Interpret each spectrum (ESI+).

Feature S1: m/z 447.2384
207.0652, 1.00 [C11H11O4+] / 349.2114, 0.41 / 329.1397, 0.33 / 273.1112, 0.25 [C16H17O4+] / 347.1484, 0.22 [C19H23O6+] / 247.0971, 0.19 [C14H15O4+]
177.0557, 0.16 / 429.2275, 0.10 [C25H33O6+] / 350.2111, 0.10 / 195.0672, 0.09 / 123.0803, 0.08 / 149.0935, 0.08
267.1731, 0.08 / 330.1431, 0.07
What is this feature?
Ion formula C25H35O7+; adduct and structure open. tR 4.5 min.

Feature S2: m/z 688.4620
688.4598, 1.00 [precursor] / 329.1598, 0.31 / 123.0427, 0.31 / 385.1821, 0.31 / 137.0582, 0.28 / 253.1048, 0.26 [C11H18NaO5+]
255.1197, 0.26 [C11H20NaO5+] / 341.1561, 0.21 [C15H26NaO7+] / 99.0453, 0.21 / 181.0840, 0.20 [C8H14NaO3+] / 341.2660, 0.19 [C18H38NaO4+] / 311.1498, 0.18
325.1247, 0.17 / 295.1534, 0.15
Annotation?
Likely formula C35H63N5O7 ([M+Na]+, ion C35H63N5NaO7+). Another ion of the same compound would help confirm this. tR 5.6 min.

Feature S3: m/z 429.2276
207.0655, 1.00 [C11H11O4+] / 429.2273, 0.59 [precursor] / 208.0693, 0.12 / 177.0548, 0.11 [C10H9O3+] / 149.0596, 0.04 [C9H9O2+] / 219.0658, 0.03
245.0798, 0.03 / 195.0646, 0.02 / 247.0959, 0.02
Annotation?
Likely formula C25H32O6 ([M+H]+, ion C25H33O6+). tR 4.7 min.

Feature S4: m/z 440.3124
210.1852, 1.00 [C13H24NO+] / 139.1111, 0.59 [C9H15O+] / 228.1958, 0.37 [C13H26NO2+] / 256.1911, 0.33 [C14H26NO3+] / 211.1830, 0.29 / 257.1895, 0.20
86.0962, 0.19 [C5H12N+] / 72.0811, 0.15 [C4H10N+] / 238.1807, 0.15 [C14H24NO2+] / 132.1026, 0.14 [C6H14NO2+] / 123.0793, 0.13 / 157.1322, 0.13
156.1367, 0.13 / 98.0960, 0.10 [C6H12N+]
Best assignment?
Likely formula C23H41N3O5 ([M+H]+, ion C23H42N3O5+). tR 4.6 min.
Possible structures for C23H41N3O5 [M+H]+ (probability): Beauveriolide VI, CCCCC(C)C1CC(=O)NC(C(C)C)C(=O)NC(C)C(=O)NC(CC(C)C)C(=O)O1: 19%; Beauveriolide V, CCCCC(C)C1CC(=O)NC(C(C)C)C(=O)NC(C)C(=O)NC(C(C)CC)C(=O)O1: 13%; none of these: 68%

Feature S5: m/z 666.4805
393.3122, 1.00 [C23H41N2O3+] / 294.2441, 0.54 / 365.3170, 0.47 [C22H41N2O2+] / 312.2547, 0.40 / 411.3220, 0.37 [C23H43N2O4+] / 185.1294, 0.32 [C9H17N2O2+]
506.3958, 0.28 [C29H52N3O4+] / 266.2482, 0.23 [C17H32NO+] / 161.0925, 0.21 [C6H13N2O3+] / 126.0919, 0.21 [C7H12NO+] / 86.0966, 0.20 [C5H12N+] / 394.3156, 0.20
72.0813, 0.19 [C4H10N+] / 666.4848, 0.17 [precursor]
Identity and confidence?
Likely formula C35H63N5O7 ([M+H]+, ion C35H64N5O7+). tR 5.6 min.
Possible structures for C35H63N5O7 [M+H]+ (probability): CC(C)CCCCC(C)(C)CCCC1CC(=O)NCC(=O)NC(C(C)C)C(=O)NC(CC(C)C)C(=O)NC(C)C(=O)NC(C)C(=O)O1: 15%; CCCCCCCC(C)CC(C)C1OC(=O)C(C)NC(=O)C(C)NC(=O)C(CC(C)C)NC(=O)C(C(C)C)NC(=O)CNC(=O)C1C (in silico): 7%; none of these: 78%

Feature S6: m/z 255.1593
107.0857, 1.00 [C8H11+] / 93.0697, 0.85 [C7H9+] / 149.1325, 0.81 [C11H17+] / 131.0856, 0.62 [C10H11+] / 91.0544, 0.54 [C7H7+] / 135.0804, 0.44 [C9H11O+]
105.0687, 0.43 / 95.0849, 0.41 [C7H11+] / 79.0549, 0.40 [C6H7+] / 145.1006, 0.38 [C11H13+] / 121.1014, 0.36 [C9H13+] / 119.0856, 0.32 [C9H11+]
191.1446, 0.31 / 81.0698, 0.25 [C6H9+]
Best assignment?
Likely formula C14H22O4 ([M+H]+, ion C14H23O4+). tR 4.3 min.

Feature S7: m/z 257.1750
85.0288, 1.00 [C4H5O2+] / 109.1006, 0.80 [C8H13+] / 137.0957, 0.64 [C9H13O+] / 81.0701, 0.62 [C6H9+] / 175.1474, 0.60 [C13H19+] / 95.0860, 0.57 [C7H11+]
119.0854, 0.51 [C9H11+] / 133.1009, 0.50 [C10H13+] / 107.0842, 0.32 / 151.1492, 0.30 / 91.0546, 0.29 [C7H7+] / 123.0803, 0.22
97.0637, 0.22 / 105.0684, 0.21
Annotation?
Likely formula C14H24O4 ([M+H]+, ion C14H25O4+). tR 4.6 min.

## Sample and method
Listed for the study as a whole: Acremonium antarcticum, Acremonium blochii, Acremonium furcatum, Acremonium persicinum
Acquired on: impact HD
Study design: Fungal isolates from a culture collection were grown on a Cheerios-based medium and profiled by LC-MS/MS for molecular networking. The runs include many fungal isolates, medium-only Cheerios controls, blanks and pooled QC.
Preparation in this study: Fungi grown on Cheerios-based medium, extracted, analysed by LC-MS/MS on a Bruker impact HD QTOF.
Method: LC-MS/MS, Bruker impact HD
Medium: Cheerios-based medium
Project: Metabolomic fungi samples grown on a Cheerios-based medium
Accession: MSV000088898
